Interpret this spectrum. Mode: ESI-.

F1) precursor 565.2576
59.0138:24[C2H3O2-] 61.9882:20 95.8635:22 99.0453:21[C5H7O2-] 206.2063:21 274.9857:18 343.1913:42[C21H27O4-] 442.9334:22 487.2704:19[C28H39O7- (loss of C2H3ClO)] 529.2822:100[C30H41O8- (loss of HCl)]
Which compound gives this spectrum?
The ion is C30H42ClO8-. Estimated probability 0.95. Energy setting: 27.5.

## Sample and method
Source given for the study: Schisandra chinensis
Mass spectrometer: Q Exactive
Title: Reference metabolome of Schisandra chinensis, several tissues, redundant spectra removed
